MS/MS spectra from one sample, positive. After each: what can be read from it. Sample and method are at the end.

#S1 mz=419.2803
401.2704 42 "C25H37O4+ loss of H2O"
383.2591 39 "C25H35O3+ loss of 2 H2O"
365.2485 28 "C25H33O2+ loss of 3 H2O"
337.2531 38 "C24H33O+ loss of CH6O4"
219.1750 100 "C15H23O+"
189.0914 26 "C12H13O2+"
177.0914 21 "C11H13O2+"
161.0964 23 "C11H13O+"
159.1172 24 "C12H15+"
135.1171 21 "C10H15+"
133.1015 28 "C10H13+"
123.1170 38 "C9H15+"
121.1014 48 "C9H13+"
119.0857 29 "C9H11+"
109.1015 46 "C8H13+"
107.0858 42 "C8H11+"
95.0857 53 "C7H11+"
81.0702 32 "C6H9+"
Interpretation: Ion formula C25H39O5+; adduct and structure open. Likely class: Prenol lipids. RT = 9.9 min

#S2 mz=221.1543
221.1541 100 "precursor"
203.1436 25 "C14H19O+ loss of H2O"
193.1590 22 "C13H21O+ loss of CO"
177.1277 22 "C12H17O+ loss of C2H4O"
175.1485 21 "C13H19+ loss of CH2O2"
165.0914 16 "C10H13O2+ loss of C4H8"
161.1328 51 "C12H17+ loss of C2H4O2"
161.0966 22 "C11H13O+ loss of C3H8O"
147.1171 16 "C11H15+ loss of C3H6O2"
147.0807 18 "C10H11O+ loss of C4H10O"
137.0964 25 "C9H13O+ loss of C5H8O"
133.1014 25 "C10H13+ loss of C4H8O2"
119.0858 32 "C9H11+ loss of C5H10O2"
109.1015 13 "C8H13+ loss of C6H8O2"
105.0701 27 "C8H9+ loss of C6H12O2"
95.0857 16 "C7H11+ loss of C7H10O2"
93.0701 15 "C7H9+ loss of C7H12O2"
91.0544 14 "C7H7+ loss of C7H14O2"
Interpretation: Ion formula C14H21O2+; adduct and structure open. RT = 9.9 min

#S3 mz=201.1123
201.1124 35 "precursor"
169.0862 4 "C9H13O3+ loss of CH4O"
161.0812 6 "C7H13O4+ loss of C3H4"
143.0705 17 "C7H11O3+ loss of C3H6O"
129.0548 23 "C6H9O3+ loss of C4H8O"
115.0756 39 "C6H11O2+ loss of C4H6O2"
111.0442 100 "C6H7O2+ loss of C4H10O2"
97.0650 10 "C6H9O+ loss of C4H8O3"
83.0494 18 "C5H7O+ loss of C5H10O3"
Interpretation: Ion formula C10H17O4+; adduct and structure open. RT = 10.0 min

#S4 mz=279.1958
279.1964 100 "precursor"
261.1854 11 "C17H25O2+ loss of H2O"
247.1696 51 "C16H23O2+ loss of CH4O"
229.1591 18 "C16H21O+ loss of CH6O2"
219.1748 37 "C15H23O+ loss of C2H4O2"
205.1227 13 "C13H17O2+ loss of C4H10O"
201.1640 16 "C15H21+ loss of C2H6O3"
193.1226 12 "C12H17O2+ loss of C5H10O"
191.1069 14 "C12H15O2+ loss of C5H12O"
187.1483 11 "C14H19+ loss of C3H8O3"
163.1120 44 "C11H15O+ loss of C6H12O2"
159.1171 15 "C12H15+ loss of C5H12O3"
149.0964 11 "C10H13O+ loss of C7H14O2"
149.0236 29
145.1014 22 "C11H13+ loss of C6H14O3"
135.1170 12 "C10H15+ loss of C7H12O3"
135.0806 11 "C9H11O+ loss of C8H16O2"
107.0857 12 "C8H11+ loss of C9H16O3"
Interpretation: Ion formula C17H27O3+; adduct and structure open. RT = 10.2 min

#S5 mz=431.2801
413.2699 52 "C26H37O4+ loss of H2O"
381.2434 100 "C25H33O3+ loss of CH6O2"
363.2329 44 "C25H31O2+ loss of CH8O3"
353.2484 49 "C24H33O2+ loss of C2H6O3"
335.2372 48 "C24H31O+ loss of C2H8O4"
243.1383 56 "C16H19O2+ loss of C10H20O3"
197.1328 55 "C15H17+"
189.0914 52 "C12H13O2+"
183.1170 48 "C14H15+"
161.0964 45 "C11H13O+"
151.0758 48 "C9H11O2+"
147.0807 43 "C10H11O+"
133.1014 65 "C10H13+"
125.0963 75 "C8H13O+"
121.1014 56 "C9H13+"
119.0858 61 "C9H11+"
107.0857 63 "C8H11+"
95.0857 50 "C7H11+"
Interpretation: Ion formula C26H39O5+; adduct and structure open. RT = 10.2 min

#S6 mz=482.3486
429.3006 25 "C27H41O4+ loss of 2 H2O + NH3"
415.2852 35 "C26H39O4+ loss of CH9NO2"
397.2744 41 "C26H37O3+ loss of CH11NO3"
383.2588 47 "C25H35O3+ loss of C2H13NO3"
365.2480 74 "C25H33O2+ loss of C2H15NO4"
337.2526 52 "C24H33O+ loss of C3H15NO5"
283.2421 18
219.1747 100 "C15H23O+"
189.0912 20 "C12H13O2+"
177.1640 23 "C13H21+"
161.0960 18 "C11H13O+"
123.1169 33 "C9H15+"
121.1013 28 "C9H13+"
117.0547 48 "C5H9O3+"
109.1013 31 "C8H13+"
107.0857 26 "C8H11+"
95.0856 33 "C7H11+"
81.0701 21 "C6H9+"
Interpretation: Level 4: C27H48NO6+. RT = 10.3 min

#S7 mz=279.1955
279.1971 4 "precursor"
247.1694 100 "C16H23O2+ loss of CH4O"
219.1746 6 "C15H23O+ loss of C2H4O2"
205.1225 9 "C13H17O2+ loss of C4H10O"
201.1639 24 "C15H21+ loss of C2H6O3"
191.1068 15 "C12H15O2+ loss of C5H12O"
159.1170 21 "C12H15+ loss of C5H12O3"
145.1013 22 "C11H13+ loss of C6H14O3"
131.0856 4
119.0856 3
Interpretation: Ion formula C17H27O3+; adduct and structure open. RT = 10.3 min

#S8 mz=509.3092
509.3092 100 "precursor"
473.1717 1
471.1765 1
435.1989 1
349.2354 11 "C19H34NaO4+ loss of C7H12O4"
331.2245 4 "C19H32NaO3+ loss of C7H14O5"
199.1267 1
183.0630 13 "C7H12NaO4+"
129.0548 1 "C6H9O3+"
121.1012 1
116.0530 1
111.0443 1 "C6H7O2+"
107.0855 1 "C8H11+"
95.0857 1 "C7H11+"
81.0700 1 "C6H9+"
Interpretation: Likely formula C26H46O8 ([M+Na]+, ion C26H46NaO8+). RT = 10.4 min

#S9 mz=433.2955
415.2849 34 "C26H39O4+ loss of H2O"
383.2586 100 "C25H35O3+ loss of CH6O2"
365.2480 59 "C25H33O2+ loss of CH8O3"
337.2527 47 "C24H33O+ loss of C2H8O4"
219.1747 73 "C15H23O+"
177.0912 46 "C11H13O2+"
175.1119 51 "C12H15O+"
159.1170 33 "C12H15+"
149.0963 41 "C10H13O+"
133.1013 58 "C10H13+"
131.0856 35 "C10H11+"
123.1169 37 "C9H15+"
121.1013 77 "C9H13+"
119.0856 33 "C9H11+"
109.1013 44 "C8H13+"
107.0856 45 "C8H11+"
95.0856 46 "C7H11+"
81.0701 33 "C6H9+"
Interpretation: Ion formula C26H41O5+; adduct and structure open. RT = 10.5 min

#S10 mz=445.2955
413.2699 45 "C26H37O4+ loss of CH4O"
381.2429 96 "C25H33O3+ loss of C2H8O2"
363.2324 50 "C25H31O2+ loss of C2H10O3"
353.2478 43 "C24H33O2+ loss of C3H8O3"
335.2373 46 "C24H31O+ loss of C3H10O4"
243.1381 100 "C16H19O2+"
197.1327 79 "C15H17+"
191.1431 69 "C13H19O+"
189.0912 37 "C12H13O2+"
183.1170 88 "C14H15+"
159.1170 37 "C12H15+"
133.1013 59 "C10H13+"
131.0856 38 "C10H11+"
121.1013 53 "C9H13+"
119.0856 52 "C9H11+"
109.1013 38 "C8H13+"
107.0856 45 "C8H11+"
95.0856 48 "C7H11+"
Interpretation: Ion formula C27H41O5+; adduct and structure open. RT = 10.8 min

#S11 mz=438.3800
421.3540 18 "C23H49O6+ loss of NH3"
267.1440 7
243.2324 3
239.1492 50 "C10H23O6+ loss of C13H29N"
227.2010 3
195.1229 4 "C8H19O5+"
177.1124 13
161.0812 8 "C7H13O4+"
151.0968 6 "C6H15O4+"
133.0861 69
117.0548 100 "C5H9O3+"
103.0755 6 "C5H11O2+"
99.1169 4
97.1014 4
89.0599 100
85.1014 32 "C6H13+"
Interpretation: Likely formula C23H48O6 ([M+NH4]+, ion C23H52NO6+). Likely class: Organooxygen compounds. RT = 10.9 min.
Chance of each structure for C23H48O6 [M+NH4]+: 2-[2-[2-[2-(2-tridecoxyethoxy)ethoxy]ethoxy]ethoxy]ethanol, CCCCCCCCCCCCCOCCOCCOCCOCCOCCO: 0.30; other: 0.70

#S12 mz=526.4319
509.4055 13 "C27H57O8+ loss of NH3"
447.3476 4
327.2016 19 "C14H31O8+ loss of C13H29N"
283.1754 4
239.1490 4
227.2010 4 "C14H27O2+"
221.1383 4
183.2109 7 "C13H27+"
177.1124 21
133.0861 77
117.0911 5 "C6H13O2+"
113.1325 4
99.1169 4 "C7H15+"
89.0599 100
87.0443 4
85.1014 24 "C6H13+"
Interpretation: Likely formula C27H56O8 ([M+NH4]+, ion C27H60NO8+). RT = 11.0 min.
Chance of each structure for C27H56O8 [M+NH4]+: CCCCCCCCCCCCCOCCOCCOCCOCCOCCOCCOCCO: 0.19; CCCCCCCCCCCC(C)OCCOCCOCCOCCOCCOCCOCCO (in silico): 0.10; other: 0.71

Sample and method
Source given for the study: environmental samples
Acquired on: Q Exactive
Extract: solid-phase extraction (PPL)
Setting: coral reef, Moorea
Material: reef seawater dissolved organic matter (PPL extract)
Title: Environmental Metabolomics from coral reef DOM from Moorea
